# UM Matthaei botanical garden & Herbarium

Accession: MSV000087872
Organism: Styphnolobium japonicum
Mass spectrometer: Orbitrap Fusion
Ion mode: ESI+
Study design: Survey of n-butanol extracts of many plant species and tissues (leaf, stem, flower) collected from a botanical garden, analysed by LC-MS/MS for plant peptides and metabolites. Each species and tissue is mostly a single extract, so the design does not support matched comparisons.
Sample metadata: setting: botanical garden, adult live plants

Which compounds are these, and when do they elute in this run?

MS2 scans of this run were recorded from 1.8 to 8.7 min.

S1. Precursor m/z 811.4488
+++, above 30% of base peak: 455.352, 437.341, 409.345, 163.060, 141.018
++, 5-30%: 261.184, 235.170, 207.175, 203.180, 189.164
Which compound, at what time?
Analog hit: (3beta,5xi,9xi)-3-{[2-O-(beta-D-Glucopyranosyl)-beta-D-glucopyranosyl]oxy}-23-hydroxyolean-12-en-28-oic acid | CC1(C)CCC2(C(=O)O)CCC3(C)C(=CCC4C5(C)CCC(OC6OC(CO)C(O)C(O)C6OC6OC(CO)C(O)C(O)C6O)C(C)(CO)C5CCC43C)C2C1 | [M+H]+ | delta +13.9793 | +O -H2. That gives C42H66O15 ([M+H]+). The link is tentative. Observed at 5.3 min.
Peak formulas, by exact mass: 455.352 C30H47O3+ | 437.341 C30H45O2+ | 235.170 C15H23O2+ | 207.175 C14H23O+ | 203.180 C15H23+ | 189.164 C14H21+ | 163.060 C6H11O5+ | 141.018 C6H5O4+

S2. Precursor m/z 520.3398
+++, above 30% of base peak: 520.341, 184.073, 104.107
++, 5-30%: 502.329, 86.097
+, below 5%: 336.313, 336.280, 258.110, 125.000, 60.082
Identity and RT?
LPC 18:2, C26H50NO7P, [M+H]+; lysophosphatidylcholine by its class-specific fragments. The chain is known only by its carbons and double bonds. Observed at 7.2 min.
Peak formulas, by exact mass: 520.341 C26H51NO7P+ (precursor) | 502.329 C26H49NO6P+ | 184.073 C5H15NO4P+ | 104.107 C5H14NO+ | 86.097 C5H12N+

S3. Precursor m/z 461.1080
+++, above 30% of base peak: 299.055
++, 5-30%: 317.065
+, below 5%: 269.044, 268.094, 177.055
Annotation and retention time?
Composition C22H21O11+; not identified further. Estimated probability 0.96. Observed at 5.7 min.
Peak formulas, by exact mass: 317.065 C16H13O7+ | 299.055 C16H11O6+

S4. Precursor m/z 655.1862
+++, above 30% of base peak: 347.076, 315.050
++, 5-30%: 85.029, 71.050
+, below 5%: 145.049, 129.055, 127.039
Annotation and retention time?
Composition C29H35O17+; not identified further. Estimated probability 1.00. Observed at 4.4 min.
Peak formulas, by exact mass: 347.076 C17H15O8+ | 315.050 C16H11O7+ | 129.055 C6H9O3+ | 85.029 C4H5O2+ | 71.050 C4H7O+

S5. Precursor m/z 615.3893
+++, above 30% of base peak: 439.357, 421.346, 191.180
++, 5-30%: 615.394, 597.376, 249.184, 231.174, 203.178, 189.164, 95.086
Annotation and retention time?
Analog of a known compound (CC(=O)OCC1(C)C(OC(C)=O)CCC2(C)CC3CCC4=C(CC(=O)C5C4(C)CCC(OC(C)=O)C5(C)C)CC3(C)CC21); mass difference +15.9949, +O. That gives C36H54O8 ([M+H]+). The link is tentative. Observed at 6.2 min.
Peak formulas, by exact mass: 615.394 C36H55O8+ (precursor) | 439.357 C30H47O2+ | 421.346 C30H45O+ | 231.174 C16H23O+ | 191.180 C14H23+ | 189.164 C14H21+ | 95.086 C7H11+

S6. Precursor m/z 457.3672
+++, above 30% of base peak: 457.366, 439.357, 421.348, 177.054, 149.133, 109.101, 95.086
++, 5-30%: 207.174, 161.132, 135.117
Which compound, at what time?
Composition C30H49O3+; not identified further. Estimated probability 1.00. Observed at 5.7 min.
Peak formulas, by exact mass: 457.366 C30H49O3+ (precursor) | 439.357 C30H47O2+ | 421.348 C30H45O+ | 207.174 C14H23O+ | 177.054 C10H9O3+ | 161.132 C12H17+ | 149.133 C11H17+ | 135.117 C10H15+ | 109.101 C8H13+ | 95.086 C7H11+

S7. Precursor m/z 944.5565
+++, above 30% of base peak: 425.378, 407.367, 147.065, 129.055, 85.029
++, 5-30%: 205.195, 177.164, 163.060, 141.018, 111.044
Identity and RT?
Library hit: O1C(C)C(O)C(O)C(O)C1OC1C(OC2C(OC3CCC4(C)C(CCC5(C)C4CC=C4C6CC(C)(C)CC(O)C6(C)CCC45C)C3(C)C)OC(C(=O)O)C(O)C2O)OC(CO)C(O)C1O; C48H78O17; [M+NH4]+. Isomers are not excluded. Observed at 6.9 min.
Peak formulas, by exact mass: 425.378 C30H49O+ | 407.367 C30H47+ | 205.195 C15H25+ | 177.164 C13H21+ | 163.060 C6H11O5+ | 147.065 C6H11O4+ | 141.018 C6H5O4+ | 129.055 C6H9O3+ | 111.044 C6H7O2+ | 85.029 C4H5O2+

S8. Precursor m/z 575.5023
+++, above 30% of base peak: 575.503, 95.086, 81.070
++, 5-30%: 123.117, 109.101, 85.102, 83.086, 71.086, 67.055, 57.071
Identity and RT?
Composition C37H67O4+; not identified further. Estimated probability 1.00. Observed at 7.4 min.
Peak formulas, by exact mass: 575.503 C37H67O4+ (precursor) | 123.117 C9H15+ | 109.101 C8H13+ | 95.086 C7H11+ | 85.102 C6H13+ | 83.086 C6H11+ | 81.070 C6H9+ | 71.086 C5H11+ | 67.055 C5H7+ | 57.071 C4H9+

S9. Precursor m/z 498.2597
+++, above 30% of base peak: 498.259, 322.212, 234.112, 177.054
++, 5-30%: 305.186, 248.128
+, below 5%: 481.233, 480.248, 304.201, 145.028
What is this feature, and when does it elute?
Neutral formula C27H35N3O6 ([M+H]+); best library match Di-feruloyl-spermidine, SMILES COc1cc(C=CC(=O)NCCCCNCCCNC(=O)C=Cc2ccc(O)c(OC)c2)ccc1O. Observed at 4.5 min.
Peak formulas, by exact mass: 498.259 C27H36N3O6+ (precursor) | 322.212 C17H28N3O3+ | 305.186 C17H25N2O3+ | 234.112 C13H16NO3+ (piece *CCCNC(=O)C=Cc1ccc(O)c(OC)c1) | 177.054 C10H9O3+ feruloyl acylium | 145.028 C9H5O2+

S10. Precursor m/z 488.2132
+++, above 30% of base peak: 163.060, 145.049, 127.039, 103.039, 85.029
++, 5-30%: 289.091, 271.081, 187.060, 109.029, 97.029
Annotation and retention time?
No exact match. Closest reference: 2-(hydroxymethyl)-6-[[3,4,5-trihydroxy-6-(4-prop-2-enylphenoxy)oxan-2-yl]methoxy]oxane-3,4,5-triol, C=CCc1ccc(OC2OC(COC3OC(CO)C(O)C(O)C3O)C(O)C(O)C2O)cc1 ([M+NH4]+ 476.2126), shifted by +12.0000 (+C). So [M+NH4]+ of C22H30O11. The scaffold is a hypothesis. Observed at 5.4 min.
Peak formulas, by exact mass: 271.081 C12H15O7+ | 163.060 C6H11O5+ | 145.049 C6H9O4+ | 127.039 C6H7O3+ | 109.029 C6H5O2+ | 103.039 C4H7O3+ | 97.029 C5H5O2+ | 85.029 C4H5O2+

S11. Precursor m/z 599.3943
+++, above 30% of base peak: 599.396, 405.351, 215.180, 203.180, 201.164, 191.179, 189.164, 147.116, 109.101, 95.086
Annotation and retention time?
Composition C36H55O7+; not identified further. Estimated probability 1.00. Observed at 6.1 min.
Peak formulas, by exact mass: 599.396 C36H55O7+ (precursor) | 405.351 C30H45+ | 215.180 C16H23+ | 203.180 C15H23+ | 201.164 C15H21+ | 191.179 C14H23+ | 189.164 C14H21+ | 147.116 C11H15+ | 109.101 C8H13+ | 95.086 C7H11+

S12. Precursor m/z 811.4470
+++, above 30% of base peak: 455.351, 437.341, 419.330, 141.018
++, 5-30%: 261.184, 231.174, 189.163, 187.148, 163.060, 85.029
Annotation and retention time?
Ion C42H67O15+, likely [M+H]+ of C42H66O15; structure open. Estimated probability 0.82. Observed at 6.1 min.
Candidates for C42H66O15 [M+H]+, with the chance of each: Azukisaponin III, CC1(C(=O)O)CCC2(C)CCC3(C)C(=CCC4C5(C)CCC(OC6OC(C(=O)O)C(O)C(O)C6OC6OC(CO)C(O)C(O)C6O)C(C)(CO)C5CCC43C)C2C1 (0.12) | something else (0.88)
Peak formulas, by exact mass: 455.351 C30H47O3+ | 437.341 C30H45O2+ | 419.330 C30H43O+ | 231.174 C16H23O+ | 189.163 C14H21+ | 187.148 C14H19+ | 163.060 C6H11O5+ | 141.018 C6H5O4+ | 85.029 C4H5O2+

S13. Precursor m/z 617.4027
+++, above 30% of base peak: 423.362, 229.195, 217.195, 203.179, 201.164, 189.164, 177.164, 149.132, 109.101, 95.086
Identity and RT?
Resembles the [M+H]+ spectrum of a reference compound (CC(=O)OCC1(C)C(OC(C)=O)CCC2(C)CC3CCC4=C(CC(=O)C5C4(C)CCC(OC(C)=O)C5(C)C)CC3(C)CC21, m/z 599.3942); the precursor differs by +H2O. Ion formula C36H57O8+. Most simply water added: a hydrated form, or a less dehydrated ion of the same compound, position undetermined. Treat the relationship as a lead only. Observed at 7.0 min.
Peak formulas, by exact mass: 423.362 C30H47O+ | 229.195 C17H25+ | 217.195 C16H25+ | 203.179 C15H23+ | 201.164 C15H21+ | 189.164 C14H21+ | 177.164 C13H21+ | 149.132 C11H17+ | 109.101 C8H13+ | 95.086 C7H11+

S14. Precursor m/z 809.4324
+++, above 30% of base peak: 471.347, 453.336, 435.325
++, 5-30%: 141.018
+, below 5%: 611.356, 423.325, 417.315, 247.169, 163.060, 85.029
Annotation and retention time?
Composition C42H65O15+; not identified further. Estimated probability 0.99. Observed at 6.4 min.
Candidates for C42H64O15 [M+H]+, with the chance of each: CC12CC(OC1=O)C1(C)CCC3(C)C(=CCC4C5(C)CCC(OC6OC(C(=O)O)C(O)C(O)C6OC6OC(CO)C(O)C(O)C6O)C(C)(CO)C5CCC43C)C1C2 (0.26) | CC1(C(=O)O)CCC2(C)CCC3(C)C(=C2C1)C=CC1C2(C)CCC(OC4OC(C(=O)O)C(O)C(O)C4OC4OC(CO)C(O)C(O)C4O)C(C)(CO)C2CCC13C (in silico) (0.07) | something else (0.67)
Peak formulas, by exact mass: 471.347 C30H47O4+ | 453.336 C30H45O3+ | 435.325 C30H43O2+ | 423.325 C29H43O2+ | 141.018 C6H5O4+

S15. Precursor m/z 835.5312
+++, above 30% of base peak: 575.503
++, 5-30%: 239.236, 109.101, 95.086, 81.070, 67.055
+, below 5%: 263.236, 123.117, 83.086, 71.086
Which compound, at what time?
Ion C43H80O13P+, likely [M+H]+ of C43H79O13P; structure open. Estimated probability 0.97. Observed at 7.7 min.
Peak formulas, by exact mass: 575.503 C37H67O4+ | 123.117 C9H15+ | 109.101 C8H13+ | 95.086 C7H11+ | 83.086 C6H11+ | 81.070 C6H9+ | 71.086 C5H11+ | 67.055 C5H7+

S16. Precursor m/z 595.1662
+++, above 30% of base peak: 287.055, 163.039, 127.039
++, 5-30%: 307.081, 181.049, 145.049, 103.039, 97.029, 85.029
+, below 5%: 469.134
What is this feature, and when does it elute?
Composition C27H31O15+; not identified further. Estimated probability 1.00. Observed at 4.8 min.
Peak formulas, by exact mass: 469.134 C21H25O12+ | 307.081 C15H15O7+ | 287.055 C15H11O6+ | 181.049 C9H9O4+ | 163.039 C9H7O3+ | 145.049 C6H9O4+ | 127.039 C6H7O3+ | 103.039 C4H7O3+ | 97.029 C5H5O2+ | 85.029 C4H5O2+

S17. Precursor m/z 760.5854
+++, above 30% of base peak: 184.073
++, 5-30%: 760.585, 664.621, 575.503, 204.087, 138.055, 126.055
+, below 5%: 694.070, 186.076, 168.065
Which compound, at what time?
[M+H]+ of PC 34:1, C42H82NO8P (rule-based lipid annotation). Observed at 8.5 min.
Peak formulas, by exact mass: 760.585 C42H83NO8P+ (precursor) | 575.503 C37H67O4+ | 204.087 C8H14NO5+ | 184.073 C5H15NO4P+ | 138.055 C7H8NO2+ | 126.055 C6H8NO2+

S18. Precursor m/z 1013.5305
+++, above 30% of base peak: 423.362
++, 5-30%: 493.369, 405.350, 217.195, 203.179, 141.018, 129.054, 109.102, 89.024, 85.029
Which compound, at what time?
Composition C51H81O20+; not identified further. Estimated probability 0.93. Observed at 6.8 min.
Candidates for C51H80O20 [M+H]+, with the chance of each: CC1OC(OC2C(OC3C(OC4CCC5(C)C(CCC6(C)C5CC=C5C7CC(C)(C)CC(OC=CC(=O)O)C7(C)CCC56C)C4(C)CO)OC(C(=O)O)C(O)C3O)OC(CO)C(O)C2O)C(O)C(O)C1O (0.20) | something else (0.80)
Peak formulas, by exact mass: 493.369 C33H49O3+ | 423.362 C30H47O+ | 217.195 C16H25+ | 203.179 C15H23+ | 141.018 C6H5O4+ | 129.054 C6H9O3+ | 109.102 C8H13+ | 89.024 C3H5O3+ | 85.029 C4H5O2+

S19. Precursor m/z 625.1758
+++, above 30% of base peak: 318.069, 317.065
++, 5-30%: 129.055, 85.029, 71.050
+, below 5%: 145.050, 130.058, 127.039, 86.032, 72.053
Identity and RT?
Composition C28H33O16+; not identified further. Estimated probability 1.00. Observed at 4.7 min.
Peak formulas, by exact mass: 317.065 C16H13O7+ | 129.055 C6H9O3+ | 85.029 C4H5O2+ | 71.050 C4H7O+

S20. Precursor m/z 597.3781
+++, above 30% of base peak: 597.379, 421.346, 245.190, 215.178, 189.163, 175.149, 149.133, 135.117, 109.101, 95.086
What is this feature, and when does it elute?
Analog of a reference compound (CC(=O)OCC1(C)C(OC(C)=O)CCC2(C)CC3CCC4C(=CC(=O)C5C(C)(C)C(OC(C)=O)CCC45C)CC3(C)CC21); mass difference -2.0157, -H2. Formula C36H52O7, [M+H]+. The formula is firmer than the structure. Observed at 7.0 min.
Peak formulas, by exact mass: 597.379 C36H53O7+ (precursor) | 421.346 C30H45O+ | 245.190 C17H25O+ | 189.163 C14H21+ | 175.149 C13H19+ | 149.133 C11H17+ | 135.117 C10H15+ | 109.101 C8H13+ | 95.086 C7H11+

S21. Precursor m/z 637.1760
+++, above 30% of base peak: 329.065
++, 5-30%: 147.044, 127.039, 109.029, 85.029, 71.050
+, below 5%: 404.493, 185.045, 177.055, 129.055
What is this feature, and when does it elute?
Ion C29H33O16+, likely [M+H]+ of C29H32O16; structure open. Estimated probability 0.97. Observed at 5.2 min.
Candidates for C29H32O16 [M+H]+, with the chance of each: CC(=O)Oc1ccc(-c2oc3cc(O)cc(O)c3c(=O)c2OC2OC(COC3OC(C)C(O)C(O)C3O)C(O)C(O)C2O)cc1 (in silico) (0.08) | CC(=O)Oc1cc(O)c2c(=O)c(OC3OC(COC4OC(C)C(O)C(O)C4O)C(O)C(O)C3O)c(-c3ccc(O)cc3)oc2c1 (in silico) (0.03) | something else (0.89)
Peak formulas, by exact mass: 329.065 C17H13O7+ | 147.044 C9H7O2+ | 127.039 C6H7O3+ | 109.029 C6H5O2+ | 85.029 C4H5O2+ | 71.050 C4H7O+

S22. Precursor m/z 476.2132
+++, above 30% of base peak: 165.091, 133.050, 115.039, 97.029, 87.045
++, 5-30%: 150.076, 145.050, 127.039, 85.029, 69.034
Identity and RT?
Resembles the [M+NH4]+ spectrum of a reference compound (CC(C)=CCc1cc(OC2OC(COC3OCC(O)(CO)C3O)C(O)C(O)C2O)ccc1O, m/z 490.2283); the precursor differs by -CH2. That gives C21H30O11 ([M+NH4]+). Suggests one CH2 fewer (demethylated form or lower homolog). Treat the relationship as a lead only. Observed at 4.8 min.
Peak formulas, by exact mass: 165.091 C10H13O2+ | 150.076 C5H12NO4+ | 145.050 C6H9O4+ | 133.050 C5H9O4+ | 127.039 C6H7O3+ | 115.039 C5H7O3+ | 97.029 C5H5O2+ | 87.045 C4H7O2+ | 85.029 C4H5O2+ | 69.034 C4H5O+

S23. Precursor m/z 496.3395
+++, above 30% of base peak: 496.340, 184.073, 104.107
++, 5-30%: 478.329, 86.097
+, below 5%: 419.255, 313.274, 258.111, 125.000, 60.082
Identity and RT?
lysophosphatidylcholine; LPC 16:0; C24H50NO7P; [M+H]+. The spectrum gives chain length, not branching or attachment site. Observed at 8.4 min.
Peak formulas, by exact mass: 496.340 C24H51NO7P+ (precursor) | 478.329 C24H49NO6P+ | 184.073 C5H15NO4P+ | 104.107 C5H14NO+ | 86.097 C5H12N+

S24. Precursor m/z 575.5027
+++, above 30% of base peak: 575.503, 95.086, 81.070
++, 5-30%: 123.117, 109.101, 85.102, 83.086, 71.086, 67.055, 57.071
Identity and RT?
Ion C37H67O4+, likely [M+H-H2O]+ of C37H68O5; structure open. Estimated probability 0.95. Observed at 8.3 min.
Peak formulas, by exact mass: 575.503 C37H67O4+ (precursor) | 123.117 C9H15+ | 109.101 C8H13+ | 95.086 C7H11+ | 85.102 C6H13+ | 83.086 C6H11+ | 81.070 C6H9+ | 71.086 C5H11+ | 67.055 C5H7+ | 57.071 C4H9+

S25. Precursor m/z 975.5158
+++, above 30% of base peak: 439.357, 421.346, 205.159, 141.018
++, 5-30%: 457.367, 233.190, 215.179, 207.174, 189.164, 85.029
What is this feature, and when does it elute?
Ion C48H79O20+, likely [M+H]+ of C48H78O20; structure open. Estimated probability 0.98. Observed at 5.0 min.
Peak formulas, by exact mass: 457.367 C30H49O3+ | 439.357 C30H47O2+ | 421.346 C30H45O+ | 233.190 C16H25O+ | 215.179 C16H23+ | 207.174 C14H23O+ | 205.159 C14H21O+ | 189.164 C14H21+ | 141.018 C6H5O4+ | 85.029 C4H5O2+

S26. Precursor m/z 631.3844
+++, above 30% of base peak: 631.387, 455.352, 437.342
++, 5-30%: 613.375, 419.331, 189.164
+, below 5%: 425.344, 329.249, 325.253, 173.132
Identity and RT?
Composition C36H55O9+; not identified further. Estimated probability 1.00. Observed at 6.1 min.
Peak formulas, by exact mass: 631.387 C36H55O9+ (precursor) | 613.375 C36H53O8+ | 455.352 C30H47O3+ | 437.342 C30H45O2+ | 425.344 C29H45O2+ | 419.331 C30H43O+ | 329.249 C22H33O2+ | 325.253 C23H33O+ | 189.164 C14H21+ | 173.132 C13H17+

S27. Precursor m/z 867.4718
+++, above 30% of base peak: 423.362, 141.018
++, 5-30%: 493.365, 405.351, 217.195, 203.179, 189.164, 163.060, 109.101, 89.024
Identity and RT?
Composition C45H71O16+; not identified further. Estimated probability 0.93. Observed at 7.0 min.
Peak formulas, by exact mass: 423.362 C30H47O+ | 217.195 C16H25+ | 203.179 C15H23+ | 189.164 C14H21+ | 163.060 C6H11O5+ | 141.018 C6H5O4+ | 109.101 C8H13+ | 89.024 C3H5O3+
